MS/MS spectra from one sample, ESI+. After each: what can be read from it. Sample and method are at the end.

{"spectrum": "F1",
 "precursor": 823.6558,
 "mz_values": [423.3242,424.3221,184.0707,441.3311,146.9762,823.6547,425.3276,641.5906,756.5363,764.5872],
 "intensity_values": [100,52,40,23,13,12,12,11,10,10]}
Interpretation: Unknown. Observed at 9.6 min.

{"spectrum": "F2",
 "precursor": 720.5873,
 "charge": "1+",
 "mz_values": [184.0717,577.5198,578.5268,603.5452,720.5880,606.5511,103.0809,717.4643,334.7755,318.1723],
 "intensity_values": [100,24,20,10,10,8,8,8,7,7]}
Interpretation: Level 3: PC O-32:0 | C40H82NO7P | [M+H]+. Observed at 9.9 min.
Peaks: 720.5880 = precursor; 606.5511 = C35H77NO4P+; 603.5452 = C36H76O4P+; 578.5268 = C33H73NO4P+; 577.5198 = C37H69O4+; 184.0717 = C5H15NO4P+

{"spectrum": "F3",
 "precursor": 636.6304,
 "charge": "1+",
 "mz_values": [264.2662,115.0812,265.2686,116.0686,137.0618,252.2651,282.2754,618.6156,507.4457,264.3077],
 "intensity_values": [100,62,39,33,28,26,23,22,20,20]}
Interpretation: Lipid: Cer 18:1;O2/23:0 (C41H81NO3, [M+H]+). Observed at 10.6 min.
Peaks: 618.6156 = C41H80NO2+; 264.2662 = C18H34N+

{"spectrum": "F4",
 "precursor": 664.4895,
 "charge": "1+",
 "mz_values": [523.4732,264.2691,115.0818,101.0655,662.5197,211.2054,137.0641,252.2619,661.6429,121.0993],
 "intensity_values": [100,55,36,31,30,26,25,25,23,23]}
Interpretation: PE 30:0, C35H70NO8P, [M+H]+; phosphatidylethanolamine by its class-specific fragments. Observed at 10.7 min.
Peaks: 523.4732 = C33H63O4+; 264.2691 = C18H34N+; 211.2054 = C14H27O+

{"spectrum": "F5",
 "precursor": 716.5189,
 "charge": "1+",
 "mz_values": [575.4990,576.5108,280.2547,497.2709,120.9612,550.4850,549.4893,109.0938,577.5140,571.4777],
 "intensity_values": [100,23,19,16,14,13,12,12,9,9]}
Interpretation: PE 34:2, C39H74NO8P, [M+H]+; phosphatidylethanolamine by its class-specific fragments. Only the total of carbons and double bonds is known. Observed at 11.2 min.
Peaks: 576.5108 = C33H71NO4P+; 575.4990 = C37H67O4+

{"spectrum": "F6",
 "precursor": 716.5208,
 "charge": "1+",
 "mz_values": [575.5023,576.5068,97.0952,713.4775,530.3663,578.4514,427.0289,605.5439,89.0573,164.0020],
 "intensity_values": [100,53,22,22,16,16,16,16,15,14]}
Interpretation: phosphatidylethanolamine; PE 34:2; C39H74NO8P; [M+H]+. Observed at 11.7 min.
Peaks: 576.5068 = C33H71NO4P+; 575.5023 = C37H67O4+

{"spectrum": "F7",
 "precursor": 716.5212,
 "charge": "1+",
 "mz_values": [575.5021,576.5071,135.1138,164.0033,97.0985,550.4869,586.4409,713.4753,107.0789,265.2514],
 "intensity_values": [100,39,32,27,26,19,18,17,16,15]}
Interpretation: Level 3: PE 34:2 | C39H74NO8P | [M+H]+. Observed at 11.7 min.
Peaks: 575.5021 = C37H67O4+; 265.2514 = C18H33O+

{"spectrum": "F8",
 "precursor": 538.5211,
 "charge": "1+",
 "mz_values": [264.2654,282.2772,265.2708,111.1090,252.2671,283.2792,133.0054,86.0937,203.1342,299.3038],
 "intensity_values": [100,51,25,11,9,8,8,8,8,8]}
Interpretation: Head-group and chain ions give ceramide: Cer 18:1;O2/16:0, C34H67NO3, [M+H]+. Double-bond positions are not determined. Observed at 12.4 min.
Peaks: 282.2772 = C18H36NO+; 264.2654 = C18H34N+; 252.2671 = C17H34N+

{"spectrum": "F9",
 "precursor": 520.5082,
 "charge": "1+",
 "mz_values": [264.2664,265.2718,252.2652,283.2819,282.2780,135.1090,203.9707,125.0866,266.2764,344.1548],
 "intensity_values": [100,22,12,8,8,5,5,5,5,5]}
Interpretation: ceramide; Cer 18:1;O2/16:0; C34H67NO3; [M+H-H2O]+. Observed at 12.6 min.
Peaks: 282.2780 = C18H36NO+; 264.2664 = C18H34N+

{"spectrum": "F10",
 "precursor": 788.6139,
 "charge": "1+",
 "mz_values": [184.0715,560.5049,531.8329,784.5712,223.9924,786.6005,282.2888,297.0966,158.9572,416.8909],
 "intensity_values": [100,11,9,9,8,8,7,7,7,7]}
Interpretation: phosphatidylcholine; PC 36:1; C44H86NO8P; [M+H]+. Sum composition; the individual chains are not resolved. Observed at 12.7 min.
Peaks: 560.5049 = C36H66NO3+; 184.0715 = C5H15NO4P+

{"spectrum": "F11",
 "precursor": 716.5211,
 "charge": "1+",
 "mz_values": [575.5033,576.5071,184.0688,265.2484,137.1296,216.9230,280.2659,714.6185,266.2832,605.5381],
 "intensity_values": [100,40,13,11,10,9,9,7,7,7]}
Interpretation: Composition C39H75NO8P+; not identified further. Class: Glycerophospholipids. Confidence 1.00. Observed at 13.1 min.
Peaks: 575.5033 = C37H67O4+; 266.2832 = C18H36N+

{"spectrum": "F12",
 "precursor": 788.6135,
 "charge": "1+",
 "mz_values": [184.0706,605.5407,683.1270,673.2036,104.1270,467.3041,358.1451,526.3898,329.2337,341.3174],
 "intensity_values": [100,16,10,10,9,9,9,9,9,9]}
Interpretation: PC 36:1, C44H86NO8P, [M+H]+; phosphatidylcholine by its class-specific fragments. Observed at 13.5 min.
Peaks: 341.3174 = C25H41+

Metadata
Organism listed for the study: Homo sapiens
Mass spectrometer: maXis
Preparation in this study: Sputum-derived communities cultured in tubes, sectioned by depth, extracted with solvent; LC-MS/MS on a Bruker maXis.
Material: sputum culture section
Treatment: untreated
Project: 3D WinCF Tubes
